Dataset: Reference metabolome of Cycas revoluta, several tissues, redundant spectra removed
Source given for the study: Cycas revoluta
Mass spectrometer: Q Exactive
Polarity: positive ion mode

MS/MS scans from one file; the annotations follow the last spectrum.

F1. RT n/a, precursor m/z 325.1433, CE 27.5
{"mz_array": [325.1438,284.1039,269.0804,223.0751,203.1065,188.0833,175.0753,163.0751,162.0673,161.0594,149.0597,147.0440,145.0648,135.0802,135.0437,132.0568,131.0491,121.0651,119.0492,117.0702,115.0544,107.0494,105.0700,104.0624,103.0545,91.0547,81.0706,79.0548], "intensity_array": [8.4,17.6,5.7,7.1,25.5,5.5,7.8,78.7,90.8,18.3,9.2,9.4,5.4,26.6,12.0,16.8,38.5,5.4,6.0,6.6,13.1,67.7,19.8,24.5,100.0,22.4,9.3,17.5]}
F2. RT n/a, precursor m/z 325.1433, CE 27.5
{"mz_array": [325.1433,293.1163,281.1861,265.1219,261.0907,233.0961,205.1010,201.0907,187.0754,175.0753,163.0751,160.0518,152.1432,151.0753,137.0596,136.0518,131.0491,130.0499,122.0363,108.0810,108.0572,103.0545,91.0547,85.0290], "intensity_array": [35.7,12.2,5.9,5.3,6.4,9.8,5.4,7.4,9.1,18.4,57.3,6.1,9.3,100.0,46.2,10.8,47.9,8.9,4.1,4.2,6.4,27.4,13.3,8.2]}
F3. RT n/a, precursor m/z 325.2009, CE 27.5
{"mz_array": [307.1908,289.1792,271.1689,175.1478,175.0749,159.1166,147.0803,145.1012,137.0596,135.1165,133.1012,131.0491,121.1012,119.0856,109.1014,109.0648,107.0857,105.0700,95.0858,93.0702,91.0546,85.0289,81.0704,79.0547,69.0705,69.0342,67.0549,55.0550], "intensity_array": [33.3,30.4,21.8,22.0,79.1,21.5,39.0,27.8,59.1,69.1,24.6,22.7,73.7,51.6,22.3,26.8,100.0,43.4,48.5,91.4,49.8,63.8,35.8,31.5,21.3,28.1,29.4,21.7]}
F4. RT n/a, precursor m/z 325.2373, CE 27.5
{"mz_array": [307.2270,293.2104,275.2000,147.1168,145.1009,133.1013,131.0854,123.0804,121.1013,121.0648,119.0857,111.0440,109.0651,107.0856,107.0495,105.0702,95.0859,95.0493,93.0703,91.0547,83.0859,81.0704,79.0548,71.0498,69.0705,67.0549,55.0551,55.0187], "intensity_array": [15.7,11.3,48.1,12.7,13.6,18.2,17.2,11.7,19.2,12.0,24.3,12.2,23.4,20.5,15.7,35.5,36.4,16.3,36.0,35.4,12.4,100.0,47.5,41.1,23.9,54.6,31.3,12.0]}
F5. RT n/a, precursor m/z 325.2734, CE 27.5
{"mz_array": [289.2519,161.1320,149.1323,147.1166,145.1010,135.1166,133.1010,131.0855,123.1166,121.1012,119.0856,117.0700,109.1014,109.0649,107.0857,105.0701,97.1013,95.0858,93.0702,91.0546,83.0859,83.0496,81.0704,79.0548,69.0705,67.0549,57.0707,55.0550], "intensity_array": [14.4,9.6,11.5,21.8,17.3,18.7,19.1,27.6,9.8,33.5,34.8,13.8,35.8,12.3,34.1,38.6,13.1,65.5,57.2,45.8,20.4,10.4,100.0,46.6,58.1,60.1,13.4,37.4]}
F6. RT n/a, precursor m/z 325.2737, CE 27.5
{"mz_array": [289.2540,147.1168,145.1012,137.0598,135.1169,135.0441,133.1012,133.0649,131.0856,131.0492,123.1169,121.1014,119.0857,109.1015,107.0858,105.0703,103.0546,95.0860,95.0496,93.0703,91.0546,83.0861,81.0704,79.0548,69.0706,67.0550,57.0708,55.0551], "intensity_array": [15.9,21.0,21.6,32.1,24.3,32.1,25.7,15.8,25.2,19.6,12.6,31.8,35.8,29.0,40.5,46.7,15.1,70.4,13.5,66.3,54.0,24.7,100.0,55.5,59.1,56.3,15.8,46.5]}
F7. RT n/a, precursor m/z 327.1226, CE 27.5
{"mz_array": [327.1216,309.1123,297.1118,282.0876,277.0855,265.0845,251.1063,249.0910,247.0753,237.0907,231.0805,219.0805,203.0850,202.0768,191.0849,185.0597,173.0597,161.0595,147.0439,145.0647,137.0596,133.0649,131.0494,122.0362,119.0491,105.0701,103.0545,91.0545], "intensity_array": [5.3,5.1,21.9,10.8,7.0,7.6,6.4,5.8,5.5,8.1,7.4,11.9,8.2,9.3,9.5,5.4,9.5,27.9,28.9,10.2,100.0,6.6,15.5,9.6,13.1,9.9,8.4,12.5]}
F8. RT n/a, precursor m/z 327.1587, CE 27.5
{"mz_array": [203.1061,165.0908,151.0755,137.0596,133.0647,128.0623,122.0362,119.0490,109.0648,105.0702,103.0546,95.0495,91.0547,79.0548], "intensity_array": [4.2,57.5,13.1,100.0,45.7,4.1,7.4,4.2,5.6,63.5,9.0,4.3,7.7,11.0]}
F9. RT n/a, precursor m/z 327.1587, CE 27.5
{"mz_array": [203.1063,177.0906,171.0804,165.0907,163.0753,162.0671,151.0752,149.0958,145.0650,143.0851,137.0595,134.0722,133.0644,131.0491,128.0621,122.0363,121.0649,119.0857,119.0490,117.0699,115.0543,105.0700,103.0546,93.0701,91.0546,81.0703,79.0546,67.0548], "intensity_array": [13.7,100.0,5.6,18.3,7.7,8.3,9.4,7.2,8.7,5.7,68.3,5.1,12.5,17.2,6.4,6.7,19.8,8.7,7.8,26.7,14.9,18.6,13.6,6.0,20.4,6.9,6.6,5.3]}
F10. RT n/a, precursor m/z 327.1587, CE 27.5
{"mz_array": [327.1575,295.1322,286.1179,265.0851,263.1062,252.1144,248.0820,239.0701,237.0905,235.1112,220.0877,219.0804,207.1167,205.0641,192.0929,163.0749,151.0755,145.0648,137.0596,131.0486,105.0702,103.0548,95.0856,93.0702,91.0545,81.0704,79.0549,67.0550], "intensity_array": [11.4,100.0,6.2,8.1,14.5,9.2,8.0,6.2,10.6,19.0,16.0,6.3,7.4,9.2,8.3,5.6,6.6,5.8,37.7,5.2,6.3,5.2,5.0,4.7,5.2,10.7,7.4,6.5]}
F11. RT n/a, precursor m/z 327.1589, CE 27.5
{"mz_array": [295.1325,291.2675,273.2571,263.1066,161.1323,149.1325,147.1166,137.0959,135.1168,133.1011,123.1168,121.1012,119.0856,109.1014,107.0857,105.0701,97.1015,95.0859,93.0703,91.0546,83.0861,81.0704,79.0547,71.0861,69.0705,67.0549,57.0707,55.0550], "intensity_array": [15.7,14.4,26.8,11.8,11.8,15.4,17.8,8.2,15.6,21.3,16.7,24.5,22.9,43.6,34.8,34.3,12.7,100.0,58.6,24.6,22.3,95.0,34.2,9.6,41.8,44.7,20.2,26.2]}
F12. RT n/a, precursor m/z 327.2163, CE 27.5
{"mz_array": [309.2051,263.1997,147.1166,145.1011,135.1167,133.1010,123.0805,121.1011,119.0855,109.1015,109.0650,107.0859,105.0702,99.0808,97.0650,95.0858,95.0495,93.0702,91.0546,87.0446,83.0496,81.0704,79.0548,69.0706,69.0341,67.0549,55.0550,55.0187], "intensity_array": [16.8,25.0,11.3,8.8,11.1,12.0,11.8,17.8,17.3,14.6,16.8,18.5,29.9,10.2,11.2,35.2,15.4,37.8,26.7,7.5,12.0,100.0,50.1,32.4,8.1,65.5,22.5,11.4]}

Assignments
F1 (325.1433): Composition C20H21O4+; not identified further.
Fragment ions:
- 79.0548 C6H7+
- 81.0706 C6H9+
- 91.0547 C7H7+
- 103.0545 C8H7+
- 104.0624 C8H8+•
- 105.0700 C8H9+
- 107.0494 C7H7O+
- 115.0544 C9H7+
- 117.0702 C9H9+
- 119.0492 C8H7O+
- 121.0651 C8H9O+
- 131.0491 C9H7O+
- 132.0568 C9H8O+•
- 135.0437 C8H7O2+
- 135.0802 C9H11O+
- 145.0648 C10H9O+
- 147.0440 C9H7O2+
- 149.0597 C9H9O2+
- 161.0594 C10H9O2+
- 162.0673 C10H10O2+•
- 163.0751 C10H11O2+
- 175.0753 C11H11O2+
- 203.1065 C13H15O2+
- 223.0751 C15H11O2+
- 269.0804 C16H13O4+ loss of C4H8
- 284.1039 C17H16O4+•
- 325.1438 C20H21O4+ (precursor)
F2 (325.1433): Composition C20H21O4+; not identified further.
Fragment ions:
- 85.0290 C4H5O2+
- 91.0547 C7H7+
- 103.0545 C8H7+
- 131.0491 C9H7O+
- 136.0518 C8H8O2+•
- 137.0596 C8H9O2+
- 151.0753 C9H11O2+
- 163.0751 C10H11O2+
- 175.0753 C11H11O2+
- 187.0754 C12H11O2+
- 201.0907 C13H13O2+
- 205.1010 C16H13+
- 233.0961 C17H13O+ loss of C3H8O3
- 261.0907 C18H13O2+ loss of C2H8O2
- 265.1219 C18H17O2+ loss of C2H4O2
- 293.1163 C19H17O3+ loss of CH4O
- 325.1433 C20H21O4+ (precursor)
F3 (325.2009): Ion C18H29O5+, likely [M+H]+ of C18H28O5; structure open.
Fragment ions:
- 55.0550 C4H7+
- 67.0549 C5H7+
- 69.0342 C4H5O+
- 69.0705 C5H9+
- 79.0547 C6H7+
- 81.0704 C6H9+
- 85.0289 C4H5O2+
- 91.0546 C7H7+
- 93.0702 C7H9+
- 95.0858 C7H11+
- 105.0700 C8H9+
- 107.0857 C8H11+
- 109.0648 C7H9O+
- 109.1014 C8H13+
- 119.0856 C9H11+
- 121.1012 C9H13+
- 131.0491 C9H7O+
- 133.1012 C10H13+
- 135.1165 C10H15+
- 137.0596 C8H9O2+
- 145.1012 C11H13+
- 147.0803 C10H11O+
- 159.1166 C12H15+
- 175.0749 C11H11O2+
- 175.1478 C13H19+
- 271.1689 C18H23O2+ loss of 3 H2O
- 289.1792 C18H25O3+ loss of 2 H2O
- 307.1908 C18H27O4+ loss of H2O
Chance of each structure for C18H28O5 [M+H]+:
- Hymeglusin, CC(=CC(=O)O)C=C(C)CC(C)CCCCC1OC(=O)C1CO, p=0.13
- not listed, p=0.87
F4 (325.2373): Composition C19H33O4+; not identified further.
Fragment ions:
- 55.0187 C3H3O+
- 55.0551 C4H7+
- 67.0549 C5H7+
- 69.0705 C5H9+
- 71.0498 C4H7O+
- 79.0548 C6H7+
- 81.0704 C6H9+
- 83.0859 C6H11+
- 91.0547 C7H7+
- 93.0703 C7H9+
- 95.0493 C6H7O+
- 95.0859 C7H11+
- 105.0702 C8H9+
- 107.0495 C7H7O+
- 107.0856 C8H11+
- 109.0651 C7H9O+
- 111.0440 C6H7O2+
- 119.0857 C9H11+
- 121.0648 C8H9O+
- 121.1013 C9H13+
- 123.0804 C8H11O+
- 131.0854 C10H11+
- 133.1013 C10H13+
- 145.1009 C11H13+
- 147.1168 C11H15+
- 275.2000 C18H27O2+ loss of CH6O2
- 293.2104 C18H29O3+ loss of CH4O
- 307.2270 C19H31O3+ loss of H2O
F5 (325.2734): Composition C20H37O3+; not identified further.
Fragment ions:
- 55.0550 C4H7+
- 57.0707 C4H9+
- 67.0549 C5H7+
- 69.0705 C5H9+
- 79.0548 C6H7+
- 81.0704 C6H9+
- 83.0496 C5H7O+
- 83.0859 C6H11+
- 91.0546 C7H7+
- 93.0702 C7H9+
- 95.0858 C7H11+
- 97.1013 C7H13+
- 105.0701 C8H9+
- 107.0857 C8H11+
- 109.0649 C7H9O+
- 109.1014 C8H13+
- 117.0700 C9H9+
- 119.0856 C9H11+
- 121.1012 C9H13+
- 123.1166 C9H15+
- 131.0855 C10H11+
- 133.1010 C10H13+
- 135.1166 C10H15+
- 145.1010 C11H13+
- 147.1166 C11H15+
- 149.1323 C11H17+
- 161.1320 C12H17+
- 289.2519 C20H33O+ loss of 2 H2O
F6 (325.2737): Composition C20H37O3+; not identified further.
Fragment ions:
- 55.0551 C4H7+
- 57.0708 C4H9+
- 67.0550 C5H7+
- 69.0706 C5H9+
- 79.0548 C6H7+
- 81.0704 C6H9+
- 83.0861 C6H11+
- 91.0546 C7H7+
- 93.0703 C7H9+
- 95.0496 C6H7O+
- 95.0860 C7H11+
- 103.0546 C8H7+
- 105.0703 C8H9+
- 107.0858 C8H11+
- 109.1015 C8H13+
- 119.0857 C9H11+
- 121.1014 C9H13+
- 123.1169 C9H15+
- 131.0856 C10H11+
- 133.0649 C9H9O+
- 133.1012 C10H13+
- 135.1169 C10H15+
- 137.0598 C8H9O2+
- 145.1012 C11H13+
- 147.1168 C11H15+
F7 (327.1226): Composition C19H19O5+; not identified further.
Fragment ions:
- 91.0545 C7H7+
- 103.0545 C8H7+
- 105.0701 C8H9+
- 119.0491 C8H7O+
- 131.0494 C9H7O+
- 133.0649 C9H9O+
- 137.0596 C8H9O2+
- 145.0647 C10H9O+
- 147.0439 C9H7O2+
- 161.0595 C10H9O2+
- 173.0597 C11H9O2+
- 185.0597 C12H9O2+
- 191.0849 C15H11+
- 203.0850 C16H11+
- 219.0805 C16H11O+
- 231.0805 C17H11O+ loss of C2H8O4
- 237.0907 C16H13O2+ loss of C3H6O3
- 247.0753 C17H11O2+ loss of C2H8O3
- 249.0910 C17H13O2+ loss of C2H6O3
- 251.1063 C17H15O2+ loss of C2H4O3
- 277.0855 C18H13O3+ loss of CH6O2
- 297.1118 C18H17O4+ loss of CH2O
- 309.1123 C19H17O4+ loss of H2O
- 327.1216 C19H19O5+ (precursor)
F8 (327.1587): Composition C20H23O4+; not identified further.
Fragment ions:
- 79.0548 C6H7+
- 91.0547 C7H7+
- 95.0495 C6H7O+
- 103.0546 C8H7+
- 105.0702 C8H9+
- 109.0648 C7H9O+
- 119.0490 C8H7O+
- 133.0647 C9H9O+
- 137.0596 C8H9O2+
- 151.0755 C9H11O2+
- 165.0908 C10H13O2+
- 203.1061 C13H15O2+
F9 (327.1587): Composition C20H23O4+; not identified further.
Fragment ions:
- 67.0548 C5H7+
- 79.0546 C6H7+
- 81.0703 C6H9+
- 91.0546 C7H7+
- 93.0701 C7H9+
- 103.0546 C8H7+
- 105.0700 C8H9+
- 115.0543 C9H7+
- 117.0699 C9H9+
- 119.0490 C8H7O+
- 119.0857 C9H11+
- 121.0649 C8H9O+
- 131.0491 C9H7O+
- 133.0644 C9H9O+
- 137.0595 C8H9O2+
- 143.0851 C11H11+
- 145.0650 C10H9O+
- 149.0958 C10H13O+
- 151.0752 C9H11O2+
- 163.0753 C10H11O2+
- 165.0907 C10H13O2+
- 171.0804 C12H11O+
- 177.0906 C11H13O2+
- 203.1063 C13H15O2+
F10 (327.1587): Composition C20H23O4+; not identified further.
Fragment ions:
- 67.0550 C5H7+
- 79.0549 C6H7+
- 81.0704 C6H9+
- 91.0545 C7H7+
- 93.0702 C7H9+
- 95.0856 C7H11+
- 103.0548 C8H7+
- 105.0702 C8H9+
- 131.0486 C9H7O+
- 137.0596 C8H9O2+
- 145.0648 C10H9O+
- 151.0755 C9H11O2+
- 163.0749 C10H11O2+
- 207.1167 C16H15+
- 220.0877 C16H12O+•
- 235.1112 C17H15O+ loss of C3H8O3
- 237.0905 C16H13O2+ loss of C4H10O2
- 239.0701 C15H11O3+ loss of C5H12O
- 263.1062 C18H15O2+ loss of C2H8O2
- 265.0851 C17H13O3+ loss of C3H10O
- 295.1322 C19H19O3+ loss of CH4O
- 327.1575 C20H23O4+ (precursor)
F11 (327.1589): Composition C20H23O4+; not identified further.
Fragment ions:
- 55.0550 C4H7+
- 57.0707 C4H9+
- 67.0549 C5H7+
- 69.0705 C5H9+
- 71.0861 C5H11+
- 79.0547 C6H7+
- 81.0704 C6H9+
- 83.0861 C6H11+
- 91.0546 C7H7+
- 93.0703 C7H9+
- 95.0859 C7H11+
- 97.1015 C7H13+
- 105.0701 C8H9+
- 107.0857 C8H11+
- 109.1014 C8H13+
- 119.0856 C9H11+
- 121.1012 C9H13+
- 123.1168 C9H15+
- 133.1011 C10H13+
- 135.1168 C10H15+
- 137.0959 C9H13O+
- 147.1166 C11H15+
- 149.1325 C11H17+
- 161.1323 C12H17+
- 263.1066 C18H15O2+ loss of C2H8O2
- 295.1325 C19H19O3+ loss of CH4O
Chance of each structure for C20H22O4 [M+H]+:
- Dehydrodieugenol, C=CCc1cc(OC)c(O)c(-c2cc(CC=C)cc(OC)c2O)c1, p=0.27
- not listed, p=0.73
F12 (327.2163): Composition C18H31O5+; not identified further.
Fragment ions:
- 55.0187 C3H3O+
- 55.0550 C4H7+
- 67.0549 C5H7+
- 69.0341 C4H5O+
- 69.0706 C5H9+
- 79.0548 C6H7+
- 81.0704 C6H9+
- 83.0496 C5H7O+
- 87.0446 C4H7O2+
- 91.0546 C7H7+
- 93.0702 C7H9+
- 95.0495 C6H7O+
- 95.0858 C7H11+
- 97.0650 C6H9O+
- 99.0808 C6H11O+
- 105.0702 C8H9+
- 107.0859 C8H11+
- 109.0650 C7H9O+
- 109.1015 C8H13+
- 119.0855 C9H11+
- 121.1011 C9H13+
- 123.0805 C8H11O+
- 133.1010 C10H13+
- 135.1167 C10H15+
- 145.1011 C11H13+
- 147.1166 C11H15+
- 263.1997 C17H27O2+ loss of CH2O2 + H2O
- 309.2051 C18H29O4+ loss of H2O
